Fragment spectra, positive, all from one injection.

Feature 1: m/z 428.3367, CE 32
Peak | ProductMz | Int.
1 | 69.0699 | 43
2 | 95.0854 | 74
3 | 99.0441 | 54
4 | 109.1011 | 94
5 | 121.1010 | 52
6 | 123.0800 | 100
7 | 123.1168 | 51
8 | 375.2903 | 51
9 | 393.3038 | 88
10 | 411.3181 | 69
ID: Ion C24H46NO5+, likely [M+NH4]+ of C24H42O5; structure open. Observed at 3.5 min.
Peak assignments: 375.2903: C24H39O3+ loss of 2 H2O + NH3 | 109.1011: C8H13+ | 99.0441: C5H7O2+ | 95.0854: C7H11+ | 69.0699: C5H9+

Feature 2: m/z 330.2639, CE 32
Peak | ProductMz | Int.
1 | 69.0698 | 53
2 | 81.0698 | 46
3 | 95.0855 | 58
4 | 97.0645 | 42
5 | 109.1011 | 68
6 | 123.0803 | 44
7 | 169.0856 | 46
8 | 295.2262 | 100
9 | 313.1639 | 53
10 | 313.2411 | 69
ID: Ion C18H36NO4+, likely [M+NH4]+ of C18H32O4; structure open. Observed at 3.5 min.
Peak assignments: 295.2262: C18H31O3+ loss of H2O + NH3 | 169.0856: C9H13O3+ loss of C9H23NO | 109.1011: C8H13+ | 97.0645: C6H9O+ | 95.0855: C7H11+ | 81.0698: C6H9+ | 69.0698: C5H9+
Possible structures for C18H32O4 [M+NH4]+ (probability): haterumadioxin B, CCCCC(CC)CC1(CC)C=C(CC)C(CC(=O)O)OO1 0.23 | other 0.77

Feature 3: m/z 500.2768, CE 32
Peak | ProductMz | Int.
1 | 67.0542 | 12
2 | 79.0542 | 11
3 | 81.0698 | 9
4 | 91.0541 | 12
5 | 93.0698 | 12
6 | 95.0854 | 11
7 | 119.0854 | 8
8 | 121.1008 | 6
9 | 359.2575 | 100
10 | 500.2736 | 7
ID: LPE 20:5, C25H42NO7P, [M+H]+; lysophosphatidylethanolamine by its class-specific fragments. The chain is known only by its carbons and double bonds. Observed at 3.5 min.
Peak assignments: 500.2736: precursor | 359.2575: C23H35O3+ loss of C2H8NO4P | 119.0854: C9H11+ | 95.0854: C7H11+ | 93.0698: C7H9+ | 91.0541: C7H7+ | 81.0698: C6H9+ | 79.0542: C6H7+ | 67.0542: C5H7+

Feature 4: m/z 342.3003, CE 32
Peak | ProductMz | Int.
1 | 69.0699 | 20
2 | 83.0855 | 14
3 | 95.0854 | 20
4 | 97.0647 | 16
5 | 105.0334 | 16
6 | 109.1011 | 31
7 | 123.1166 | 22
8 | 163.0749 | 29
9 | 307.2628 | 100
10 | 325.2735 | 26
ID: Ion C20H40NO3+, likely [M+NH4]+ of C20H36O3; structure open. Observed at 3.6 min.
Peak assignments: 325.2735: C20H37O3+ loss of NH3 | 307.2628: C20H35O2+ loss of H2O + NH3 | 109.1011: C8H13+ | 105.0334: C7H5O+ | 97.0647: C6H9O+ | 95.0854: C7H11+ | 83.0855: C6H11+ | 69.0699: C5H9+

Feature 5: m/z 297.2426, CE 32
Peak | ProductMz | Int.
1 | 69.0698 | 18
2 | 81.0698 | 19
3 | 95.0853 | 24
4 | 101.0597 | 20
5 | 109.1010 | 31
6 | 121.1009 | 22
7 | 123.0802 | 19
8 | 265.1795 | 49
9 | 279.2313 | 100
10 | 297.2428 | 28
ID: Composition C18H33O3+; not identified further. Observed at 3.6 min.
Peak assignments: 297.2428: precursor | 279.2313: C18H31O2+ loss of H2O | 109.1010: C8H13+ loss of C10H20O3 | 101.0597: C5H9O2+ loss of C13H24O | 95.0853: C7H11+ | 81.0698: C6H9+ | 69.0698: C5H9+

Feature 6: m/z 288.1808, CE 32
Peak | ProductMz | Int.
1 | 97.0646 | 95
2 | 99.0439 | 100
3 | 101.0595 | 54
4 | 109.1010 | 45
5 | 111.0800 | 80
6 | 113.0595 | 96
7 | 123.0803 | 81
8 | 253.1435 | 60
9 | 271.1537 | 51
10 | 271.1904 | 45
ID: Best ion formula, uncertain: C14H26NO5+. Observed at 3.5 min.
Peak assignments: 271.1537: C14H23O5+ loss of NH3 | 253.1435: C14H21O4+ loss of H2O + NH3 | 113.0595: C6H9O2+ loss of C8H17NO3 | 111.0800: C7H11O+ loss of C7H15NO4 | 109.1010: C8H13+ loss of C6H13NO5 | 101.0595: C5H9O2+ loss of C9H17NO3 | 99.0439: C5H7O2+ loss of C9H19NO3 | 97.0646: C6H9O+ loss of C8H17NO4

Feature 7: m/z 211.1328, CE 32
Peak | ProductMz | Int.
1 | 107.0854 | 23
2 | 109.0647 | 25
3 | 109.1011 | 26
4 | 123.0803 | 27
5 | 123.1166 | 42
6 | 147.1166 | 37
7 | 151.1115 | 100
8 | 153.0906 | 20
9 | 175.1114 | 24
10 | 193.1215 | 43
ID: Composition C12H19O3+; not identified further. Observed at 3.6 min.
Peak assignments: 193.1215: C12H17O2+ loss of H2O | 175.1114: C12H15O+ loss of 2 H2O | 153.0906: C9H13O2+ loss of C3H6O | 151.1115: C10H15O+ loss of C2H4O2 | 147.1166: C11H15+ loss of CH2O2 + H2O | 109.1011: C8H13+ loss of C4H6O3 | 109.0647: C7H9O+ loss of C5H10O2 | 107.0854: C8H11+ loss of C4H8O3

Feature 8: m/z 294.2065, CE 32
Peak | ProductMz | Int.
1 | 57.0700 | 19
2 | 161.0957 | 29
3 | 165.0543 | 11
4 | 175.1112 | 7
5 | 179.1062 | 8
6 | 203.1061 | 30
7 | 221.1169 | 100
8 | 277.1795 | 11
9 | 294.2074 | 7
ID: Composition C17H28NO3+; not identified further. Likely class: Benzene and substituted derivatives. Observed at 3.5 min.
Peak assignments: 294.2074: precursor | 277.1795: C17H25O3+ loss of NH3 | 221.1169: C13H17O3+ loss of C4H11N | 179.1062: C11H15O2+ loss of C6H13NO | 175.1112: C12H15O+ loss of C5H13NO2 | 165.0543: C9H9O3+ loss of C8H19N | 161.0957: C11H13O+ loss of C6H15NO2 | 57.0700: C4H9+

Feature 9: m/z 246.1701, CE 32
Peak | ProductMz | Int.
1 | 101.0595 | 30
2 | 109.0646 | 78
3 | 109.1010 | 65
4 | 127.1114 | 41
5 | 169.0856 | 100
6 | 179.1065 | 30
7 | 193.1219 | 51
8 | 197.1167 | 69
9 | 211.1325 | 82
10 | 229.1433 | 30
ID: Composition C12H24NO4+; not identified further. Observed at 3.6 min.
Peak assignments: 229.1433: C12H21O4+ loss of NH3 | 211.1325: C12H19O3+ loss of H2O + NH3 | 197.1167: C11H17O3+ loss of CH7NO | 193.1219: C12H17O2+ loss of 2 H2O + NH3 | 179.1065: C11H15O2+ loss of CH9NO2 | 169.0856: C9H13O3+ loss of C3H11NO | 127.1114: C8H15O+ loss of C4H9NO3 | 109.1010: C8H13+ loss of C4H11NO4 | 109.0646: C7H9O+ loss of C5H15NO3 | 101.0595: C5H9O2+ loss of C7H15NO2

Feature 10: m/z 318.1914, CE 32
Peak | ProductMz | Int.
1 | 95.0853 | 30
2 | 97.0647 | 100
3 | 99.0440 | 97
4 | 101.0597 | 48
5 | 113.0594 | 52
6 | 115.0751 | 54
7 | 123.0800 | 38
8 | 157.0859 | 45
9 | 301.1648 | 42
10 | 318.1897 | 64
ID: Composition C15H28NO6+; not identified further. Observed at 3.5 min.
Peak assignments: 318.1897: precursor | 301.1648: C15H25O6+ loss of NH3 | 157.0859: C8H13O3+ loss of C7H15NO3 | 115.0751: C6H11O2+ | 113.0594: C6H9O2+ | 101.0597: C5H9O2+ | 99.0440: C5H7O2+ | 97.0647: C6H9O+ | 95.0853: C7H11+

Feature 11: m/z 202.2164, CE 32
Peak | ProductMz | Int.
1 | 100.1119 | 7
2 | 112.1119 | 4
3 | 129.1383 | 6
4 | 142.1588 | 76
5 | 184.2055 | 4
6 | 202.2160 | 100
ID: Ion C12H28NO+, likely [M+H]+ of C12H27NO; structure open. Likely class: Organonitrogen compounds. Observed at 3.6 min.
Peak assignments: 202.2160: precursor | 184.2055: C12H26N+ loss of H2O | 142.1588: C9H20N+ loss of C3H8O | 100.1119: C6H14N+ loss of C6H14O
Possible structures for C12H27NO [M+H]+ (probability): 4-(dibutylamino)butan-2-ol, CCCCN(CCCC)CCC(C)O (in silico) 0.16 | other 0.84

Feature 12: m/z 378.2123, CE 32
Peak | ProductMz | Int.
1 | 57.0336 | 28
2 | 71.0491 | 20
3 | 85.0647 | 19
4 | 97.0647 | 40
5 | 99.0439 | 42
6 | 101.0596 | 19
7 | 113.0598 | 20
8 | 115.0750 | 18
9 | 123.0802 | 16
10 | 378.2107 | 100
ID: Composition C17H32NO8+; not identified further. Observed at 3.5 min.
Peak assignments: 378.2107: precursor | 115.0750: C6H11O2+ | 113.0598: C6H9O2+ | 101.0596: C5H9O2+ | 99.0439: C5H7O2+ | 97.0647: C6H9O+ | 85.0647: C5H9O+ | 71.0491: C4H7O+ | 57.0336: C3H5O+
Possible structures for C17H28O8 [M+NH4]+ (probability): C(OCC(COCC1CO1)(COCC1CO1)COCC1CO1)C1CO1 0.12 | other 0.88

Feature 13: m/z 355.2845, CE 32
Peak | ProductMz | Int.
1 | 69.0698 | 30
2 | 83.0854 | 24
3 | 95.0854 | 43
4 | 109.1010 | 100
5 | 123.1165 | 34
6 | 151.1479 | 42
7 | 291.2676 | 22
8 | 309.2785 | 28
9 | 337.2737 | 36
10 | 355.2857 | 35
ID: Composition C21H39O4+; not identified further. Observed at 3.5 min.
Peak assignments: 355.2857: precursor | 337.2737: C21H37O3+ loss of H2O | 309.2785: C20H37O2+ loss of CH2O2 | 291.2676: C20H35O+ loss of CH2O2 + H2O | 151.1479: C11H19+ | 109.1010: C8H13+ | 95.0854: C7H11+ | 83.0854: C6H11+ | 69.0698: C5H9+

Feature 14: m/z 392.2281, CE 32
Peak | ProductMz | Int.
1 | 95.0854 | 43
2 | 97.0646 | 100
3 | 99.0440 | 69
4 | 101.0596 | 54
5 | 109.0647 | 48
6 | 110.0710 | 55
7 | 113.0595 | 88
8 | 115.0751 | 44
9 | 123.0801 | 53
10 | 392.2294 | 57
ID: Ion C18H34NO8+, likely [M+NH4]+ of C18H30O8; structure open. Observed at 3.5 min.
Peak assignments: 392.2294: precursor | 115.0751: C6H11O2+ | 113.0595: C6H9O2+ | 109.0647: C7H9O+ | 101.0596: C5H9O2+ | 99.0440: C5H7O2+ | 97.0646: C6H9O+ | 95.0854: C7H11+

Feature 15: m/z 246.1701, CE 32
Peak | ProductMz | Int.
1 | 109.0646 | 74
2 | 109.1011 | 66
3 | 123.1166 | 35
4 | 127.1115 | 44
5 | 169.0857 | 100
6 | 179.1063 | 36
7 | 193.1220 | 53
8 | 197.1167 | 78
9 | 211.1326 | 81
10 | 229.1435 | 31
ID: Composition C12H24NO4+; not identified further. Observed at 3.4 min.
Peak assignments: 229.1435: C12H21O4+ loss of NH3 | 211.1326: C12H19O3+ loss of H2O + NH3 | 197.1167: C11H17O3+ loss of CH7NO | 193.1220: C12H17O2+ loss of 2 H2O + NH3 | 179.1063: C11H15O2+ loss of CH9NO2 | 169.0857: C9H13O3+ loss of C3H11NO | 127.1115: C8H15O+ loss of C4H9NO3 | 109.1011: C8H13+ loss of C4H11NO4 | 109.0646: C7H9O+ loss of C5H15NO3

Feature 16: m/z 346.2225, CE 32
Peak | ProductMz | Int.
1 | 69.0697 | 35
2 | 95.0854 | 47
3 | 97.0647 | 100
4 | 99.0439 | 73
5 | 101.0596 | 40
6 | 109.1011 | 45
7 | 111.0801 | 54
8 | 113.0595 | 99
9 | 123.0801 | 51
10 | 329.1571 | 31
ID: Ion C17H32NO6+, likely [M+NH4]+ of C17H28O6; structure open. Observed at 3.4 min.
Peak assignments: 113.0595: C6H9O2+ | 111.0801: C7H11O+ | 109.1011: C8H13+ | 101.0596: C5H9O2+ | 99.0439: C5H7O2+ | 97.0647: C6H9O+ | 95.0854: C7H11+ | 69.0697: C5H9+

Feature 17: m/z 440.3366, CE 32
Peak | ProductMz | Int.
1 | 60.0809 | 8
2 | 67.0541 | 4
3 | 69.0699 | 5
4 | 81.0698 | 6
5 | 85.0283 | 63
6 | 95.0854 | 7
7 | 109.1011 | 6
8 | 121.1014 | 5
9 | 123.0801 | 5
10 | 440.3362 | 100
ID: CAR 18:2;O, C25H45NO5, [M+H]+; acylcarnitine by its class-specific fragments. Only the carbons, unsaturation and extra oxygens of the chain are known. Observed at 3.4 min.
Peak assignments: 440.3362: precursor | 109.1011: C8H13+ | 95.0854: C7H11+ | 85.0283: C4H5O2+ | 81.0698: C6H9+ | 69.0699: C5H9+ | 67.0541: C5H7+ | 60.0809: C3H10N+

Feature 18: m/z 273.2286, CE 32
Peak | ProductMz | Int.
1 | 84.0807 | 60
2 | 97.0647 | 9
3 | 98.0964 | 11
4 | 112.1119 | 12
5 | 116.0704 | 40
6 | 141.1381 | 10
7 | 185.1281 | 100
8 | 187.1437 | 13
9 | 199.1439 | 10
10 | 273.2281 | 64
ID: Ion C13H29N4O2+, likely [M+H]+ of C13H28N4O2; structure open. Observed at 3.6 min.
Peak assignments: 273.2281: precursor | 199.1439: C10H19N2O2+ loss of C3H10N2 | 187.1437: C9H19N2O2+ loss of C4H10N2 | 185.1281: C9H17N2O2+ loss of C4H12N2 | 141.1381: C8H17N2+ loss of C5H12N2O2 | 116.0704: C5H10NO2+ loss of C8H19N3 | 112.1119: C7H14N+ loss of C6H15N3O2 | 98.0964: C6H12N+ loss of C7H17N3O2 | 97.0647: C6H9O+ loss of C7H20N4O | 84.0807: C5H10N+ loss of C8H19N3O2

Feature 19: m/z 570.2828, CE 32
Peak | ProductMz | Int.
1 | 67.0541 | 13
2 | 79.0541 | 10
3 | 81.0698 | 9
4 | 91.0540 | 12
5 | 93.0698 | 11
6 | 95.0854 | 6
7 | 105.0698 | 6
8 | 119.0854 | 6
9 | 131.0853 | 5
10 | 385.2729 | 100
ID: C28H44NO9P, [M+H]+: LPS 22:6 or an isomer (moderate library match). Class: lysophosphatidylserine. Observed at 3.4 min.
Peak assignments: 131.0853: C10H11+ | 119.0854: C9H11+ | 105.0698: C8H9+ | 95.0854: C7H11+ | 93.0698: C7H9+ | 91.0540: C7H7+

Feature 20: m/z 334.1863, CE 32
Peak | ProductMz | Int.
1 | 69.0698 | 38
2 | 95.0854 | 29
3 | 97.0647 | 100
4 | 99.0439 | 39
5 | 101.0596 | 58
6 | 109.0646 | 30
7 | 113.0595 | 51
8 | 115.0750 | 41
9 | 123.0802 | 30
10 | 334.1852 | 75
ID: Composition C15H28NO7+; not identified further. Observed at 3.5 min.
Peak assignments: 334.1852: precursor | 115.0750: C6H11O2+ | 113.0595: C6H9O2+ | 109.0646: C7H9O+ | 101.0596: C5H9O2+ | 99.0439: C5H7O2+ | 97.0647: C6H9O+ | 95.0854: C7H11+ | 69.0698: C5H9+

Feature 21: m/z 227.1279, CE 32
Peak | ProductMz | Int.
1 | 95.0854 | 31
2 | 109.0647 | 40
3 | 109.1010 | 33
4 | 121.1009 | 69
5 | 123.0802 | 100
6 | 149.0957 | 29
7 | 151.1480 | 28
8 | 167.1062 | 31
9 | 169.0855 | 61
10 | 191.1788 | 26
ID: Ion C12H19O4+, likely [M+H]+ of C12H18O4; structure open. Observed at 3.5 min.
Peak assignments: 169.0855: C9H13O3+ loss of C3H6O | 167.1062: C10H15O2+ loss of C2H4O2 | 149.0957: C10H13O+ loss of C2H6O3 | 109.1010: C8H13+ loss of C4H6O4 | 109.0647: C7H9O+ loss of C5H10O3 | 95.0854: C7H11+ loss of C5H8O4

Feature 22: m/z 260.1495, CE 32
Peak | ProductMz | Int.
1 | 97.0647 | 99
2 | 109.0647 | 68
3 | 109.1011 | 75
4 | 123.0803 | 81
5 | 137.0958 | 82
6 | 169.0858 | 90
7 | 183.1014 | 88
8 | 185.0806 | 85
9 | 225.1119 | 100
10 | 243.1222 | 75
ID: Composition C12H22NO5+; not identified further. Observed at 3.5 min.
Peak assignments: 243.1222: C12H19O5+ loss of NH3 | 225.1119: C12H17O4+ loss of H2O + NH3 | 185.0806: C9H13O4+ loss of C3H9NO | 183.1014: C10H15O3+ loss of C2H7NO2 | 169.0858: C9H13O3+ loss of C3H9NO2 | 137.0958: C9H13O+ loss of C3H9NO4 | 109.1011: C8H13+ loss of C4H9NO5 | 109.0647: C7H9O+ loss of C5H13NO4 | 97.0647: C6H9O+ loss of C6H13NO4

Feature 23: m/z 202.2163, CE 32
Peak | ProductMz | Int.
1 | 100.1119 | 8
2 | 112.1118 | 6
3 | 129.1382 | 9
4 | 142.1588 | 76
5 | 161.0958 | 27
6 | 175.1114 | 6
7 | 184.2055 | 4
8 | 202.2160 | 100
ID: Ion C12H28NO+, likely [M+H]+ of C12H27NO; structure open. Observed at 3.4 min.
Peak assignments: 202.2160: precursor | 184.2055: C12H26N+ loss of H2O | 142.1588: C9H20N+ loss of C3H8O | 100.1119: C6H14N+ loss of C6H14O
Possible structures for C12H27NO [M+H]+ (probability): 4-(dibutylamino)butan-2-ol, CCCCN(CCCC)CCC(C)O (in silico) 0.16 | other 0.84

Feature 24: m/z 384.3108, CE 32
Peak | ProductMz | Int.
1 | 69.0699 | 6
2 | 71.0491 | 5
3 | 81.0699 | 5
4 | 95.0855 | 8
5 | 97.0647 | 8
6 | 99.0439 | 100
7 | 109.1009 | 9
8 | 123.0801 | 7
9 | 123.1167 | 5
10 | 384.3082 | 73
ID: Composition C22H42NO4+; not identified further. Observed at 3.5 min.
Peak assignments: 384.3082: precursor | 109.1009: C8H13+ | 99.0439: C5H7O2+ | 97.0647: C6H9O+ | 95.0855: C7H11+ | 81.0699: C6H9+ | 71.0491: C4H7O+ | 69.0699: C5H9+

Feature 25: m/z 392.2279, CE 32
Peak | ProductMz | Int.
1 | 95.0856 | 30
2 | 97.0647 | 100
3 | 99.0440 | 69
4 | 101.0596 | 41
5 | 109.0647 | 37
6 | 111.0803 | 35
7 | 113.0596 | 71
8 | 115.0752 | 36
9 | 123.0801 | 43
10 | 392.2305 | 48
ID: Ion C18H34NO8+, likely [M+NH4]+ of C18H30O8; structure open. Observed at 3.4 min.
Peak assignments: 392.2305: precursor | 115.0752: C6H11O2+ | 113.0596: C6H9O2+ | 111.0803: C7H11O+ | 109.0647: C7H9O+ | 101.0596: C5H9O2+ | 99.0440: C5H7O2+ | 97.0647: C6H9O+ | 95.0856: C7H11+

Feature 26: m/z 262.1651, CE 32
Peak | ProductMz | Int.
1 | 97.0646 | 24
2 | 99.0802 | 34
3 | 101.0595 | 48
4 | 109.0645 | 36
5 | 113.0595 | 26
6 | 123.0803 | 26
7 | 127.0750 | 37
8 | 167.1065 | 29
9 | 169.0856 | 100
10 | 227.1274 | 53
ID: Composition C12H24NO5+; not identified further. Observed at 3.4 min.
Peak assignments: 227.1274: C12H19O4+ loss of H2O + NH3 | 169.0856: C9H13O3+ loss of C3H11NO2 | 167.1065: C10H15O2+ loss of C2H9NO3 | 127.0750: C7H11O2+ loss of C5H13NO3 | 113.0595: C6H9O2+ loss of C6H15NO3 | 109.0645: C7H9O+ loss of C5H15NO4 | 101.0595: C5H9O2+ loss of C7H15NO3 | 99.0802: C6H11O+ loss of C6H13NO4 | 97.0646: C6H9O+ loss of C6H15NO4

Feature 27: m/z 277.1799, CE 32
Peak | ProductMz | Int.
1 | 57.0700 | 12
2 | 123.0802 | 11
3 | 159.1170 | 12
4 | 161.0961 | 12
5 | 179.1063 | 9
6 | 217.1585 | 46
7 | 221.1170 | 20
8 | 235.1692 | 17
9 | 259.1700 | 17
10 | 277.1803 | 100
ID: Composition C17H25O3+; not identified further. Observed at 3.6 min.
Peak assignments: 277.1803: precursor | 259.1700: C17H23O2+ loss of H2O | 235.1692: C15H23O2+ loss of C2H2O | 221.1170: C13H17O3+ loss of C4H8 | 217.1585: C15H21O+ loss of C2H4O2 | 179.1063: C11H15O2+ loss of C6H10O | 161.0961: C11H13O+ loss of C6H12O2 | 159.1170: C12H15+ loss of C5H10O3 | 57.0700: C4H9+

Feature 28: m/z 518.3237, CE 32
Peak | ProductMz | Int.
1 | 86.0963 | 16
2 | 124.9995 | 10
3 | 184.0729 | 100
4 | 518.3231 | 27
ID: lysophosphatidylcholine; LPC 18:3; C26H48NO7P; [M+H]+. Double-bond position and branching are not determined. Observed at 3.5 min.
Peak assignments: 518.3231: precursor | 184.0729: C5H15NO4P+ | 124.9995: C2H6O4P+ | 86.0963: C5H12N+

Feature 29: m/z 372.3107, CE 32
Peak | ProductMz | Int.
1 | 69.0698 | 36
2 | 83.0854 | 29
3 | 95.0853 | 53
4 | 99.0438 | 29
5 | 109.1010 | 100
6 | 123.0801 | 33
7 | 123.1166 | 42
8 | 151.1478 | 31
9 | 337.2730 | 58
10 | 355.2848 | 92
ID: Ion C21H42NO4+, likely [M+NH4]+ of C21H38O4; structure open. Observed at 3.5 min.
Peak assignments: 355.2848: C21H39O4+ loss of NH3 | 337.2730: C21H37O3+ loss of H2O + NH3 | 151.1478: C11H19+ | 109.1010: C8H13+ | 99.0438: C5H7O2+ | 95.0853: C7H11+ | 83.0854: C6H11+ | 69.0698: C5H9+

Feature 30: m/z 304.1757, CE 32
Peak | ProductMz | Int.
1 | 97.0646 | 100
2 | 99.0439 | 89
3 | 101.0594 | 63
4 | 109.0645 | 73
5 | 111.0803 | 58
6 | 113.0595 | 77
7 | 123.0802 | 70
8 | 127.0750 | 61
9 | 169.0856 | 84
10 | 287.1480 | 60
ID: Ion C14H26NO6+, likely [M+NH4]+ of C14H22O6; structure open. Observed at 3.6 min.
Peak assignments: 287.1480: C14H23O6+ loss of NH3 | 169.0856: C9H13O3+ loss of C5H13NO3 | 127.0750: C7H11O2+ loss of C7H15NO4 | 113.0595: C6H9O2+ loss of C8H17NO4 | 111.0803: C7H11O+ loss of C7H15NO5 | 109.0645: C7H9O+ loss of C7H17NO5 | 101.0594: C5H9O2+ | 99.0439: C5H7O2+ | 97.0646: C6H9O+

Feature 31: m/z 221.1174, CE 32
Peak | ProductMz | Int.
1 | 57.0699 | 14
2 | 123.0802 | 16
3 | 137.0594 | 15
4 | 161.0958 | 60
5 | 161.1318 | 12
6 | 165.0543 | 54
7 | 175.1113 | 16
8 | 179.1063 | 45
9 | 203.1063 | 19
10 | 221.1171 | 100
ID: Composition C13H17O3+; not identified further. Observed at 3.5 min.
Peak assignments: 221.1171: precursor | 203.1063: C13H15O2+ loss of H2O | 179.1063: C11H15O2+ loss of C2H2O | 175.1113: C12H15O+ loss of CH2O2 | 165.0543: C9H9O3+ loss of C4H8 | 161.0958: C11H13O+ loss of C2H4O2 | 137.0594: C8H9O2+ loss of C5H8O | 57.0699: C4H9+ loss of C9H8O3

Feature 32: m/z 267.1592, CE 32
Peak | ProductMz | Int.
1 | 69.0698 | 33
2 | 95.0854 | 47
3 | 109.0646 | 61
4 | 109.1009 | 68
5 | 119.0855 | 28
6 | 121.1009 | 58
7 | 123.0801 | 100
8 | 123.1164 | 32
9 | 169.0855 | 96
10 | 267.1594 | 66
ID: Composition C15H23O4+; not identified further. Observed at 3.4 min.
Peak assignments: 267.1594: precursor | 169.0855: C9H13O3+ loss of C6H10O | 119.0855: C9H11+ loss of C6H12O4 | 109.1009: C8H13+ loss of C7H10O4 | 109.0646: C7H9O+ loss of C8H14O3 | 95.0854: C7H11+ loss of C8H12O4 | 69.0698: C5H9+ loss of C10H14O4

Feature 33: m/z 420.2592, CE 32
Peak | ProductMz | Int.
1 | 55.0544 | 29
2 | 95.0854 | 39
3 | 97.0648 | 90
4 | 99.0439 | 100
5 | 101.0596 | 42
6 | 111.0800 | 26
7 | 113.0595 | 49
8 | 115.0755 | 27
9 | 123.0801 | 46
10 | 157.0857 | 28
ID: Ion C20H38NO8+, likely [M+NH4]+ of C20H34O8; structure open. Observed at 3.5 min.
Peak assignments: 157.0857: C8H13O3+ | 115.0755: C6H11O2+ | 113.0595: C6H9O2+ | 111.0800: C7H11O+ | 101.0596: C5H9O2+ | 99.0439: C5H7O2+ | 97.0648: C6H9O+ | 95.0854: C7H11+ | 55.0544: C4H7+

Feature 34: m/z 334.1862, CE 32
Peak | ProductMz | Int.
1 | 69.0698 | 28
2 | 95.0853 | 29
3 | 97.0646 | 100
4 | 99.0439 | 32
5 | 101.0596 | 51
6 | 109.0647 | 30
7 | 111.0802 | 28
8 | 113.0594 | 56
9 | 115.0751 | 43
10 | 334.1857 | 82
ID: Ion C15H28NO7+, likely [M+NH4]+ of C15H24O7; structure open. Observed at 3.4 min.
Peak assignments: 334.1857: precursor | 115.0751: C6H11O2+ | 113.0594: C6H9O2+ | 111.0802: C7H11O+ | 109.0647: C7H9O+ | 101.0596: C5H9O2+ | 99.0439: C5H7O2+ | 97.0646: C6H9O+ | 95.0853: C7H11+ | 69.0698: C5H9+

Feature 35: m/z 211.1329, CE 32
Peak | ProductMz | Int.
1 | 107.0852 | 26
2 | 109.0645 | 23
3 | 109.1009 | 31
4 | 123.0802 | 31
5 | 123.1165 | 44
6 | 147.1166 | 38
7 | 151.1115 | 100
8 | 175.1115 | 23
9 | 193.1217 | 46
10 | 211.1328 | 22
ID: Composition C12H19O3+; not identified further. Observed at 3.4 min.
Peak assignments: 211.1328: precursor | 193.1217: C12H17O2+ loss of H2O | 175.1115: C12H15O+ loss of 2 H2O | 151.1115: C10H15O+ loss of C2H4O2 | 147.1166: C11H15+ loss of CH2O2 + H2O | 109.1009: C8H13+ loss of C4H6O3 | 109.0645: C7H9O+ loss of C5H10O2 | 107.0852: C8H11+ loss of C4H8O3

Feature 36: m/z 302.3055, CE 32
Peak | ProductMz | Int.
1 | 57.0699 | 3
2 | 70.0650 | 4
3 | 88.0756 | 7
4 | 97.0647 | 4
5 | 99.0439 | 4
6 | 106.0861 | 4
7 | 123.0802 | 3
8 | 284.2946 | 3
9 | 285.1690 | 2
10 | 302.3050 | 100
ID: Composition C18H40NO2+; not identified further. Observed at 3.5 min.
Peak assignments: 302.3050: precursor | 284.2946: C18H38NO+ loss of H2O | 97.0647: C6H9O+ | 57.0699: C4H9+

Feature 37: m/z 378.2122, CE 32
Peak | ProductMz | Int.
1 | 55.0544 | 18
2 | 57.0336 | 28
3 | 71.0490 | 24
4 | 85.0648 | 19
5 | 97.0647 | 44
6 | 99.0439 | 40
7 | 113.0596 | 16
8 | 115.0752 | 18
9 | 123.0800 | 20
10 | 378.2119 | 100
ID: Composition C17H32NO8+; not identified further. Observed at 3.4 min.
Peak assignments: 378.2119: precursor | 115.0752: C6H11O2+ | 113.0596: C6H9O2+ | 99.0439: C5H7O2+ | 97.0647: C6H9O+ | 85.0648: C5H9O+ | 71.0490: C4H7O+ | 57.0336: C3H5O+ | 55.0544: C4H7+
Possible structures for C17H28O8 [M+NH4]+ (probability): C(OCC(COCC1CO1)(COCC1CO1)COCC1CO1)C1CO1 0.12 | other 0.88

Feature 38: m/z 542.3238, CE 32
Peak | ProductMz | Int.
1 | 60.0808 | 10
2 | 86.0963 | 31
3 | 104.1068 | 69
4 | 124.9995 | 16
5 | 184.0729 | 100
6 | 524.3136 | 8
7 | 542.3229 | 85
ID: [M+H]+ of LPC 20:5, C28H48NO7P (rule-based lipid annotation). Observed at 3.5 min.
Peak assignments: 542.3229: precursor | 524.3136: C28H47NO6P+ loss of H2O | 184.0729: C5H15NO4P+ | 124.9995: C2H6O4P+ | 104.1068: C5H14NO+ | 86.0963: C5H12N+ | 60.0808: C3H10N+

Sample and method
Species: Mus musculus
Instrument: Thermo Q Exactive HF hybrid Orbitrap
This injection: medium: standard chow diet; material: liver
Dataset: Untargeted lipidomics of WT and Cyp2c44(-/-) mice liver.
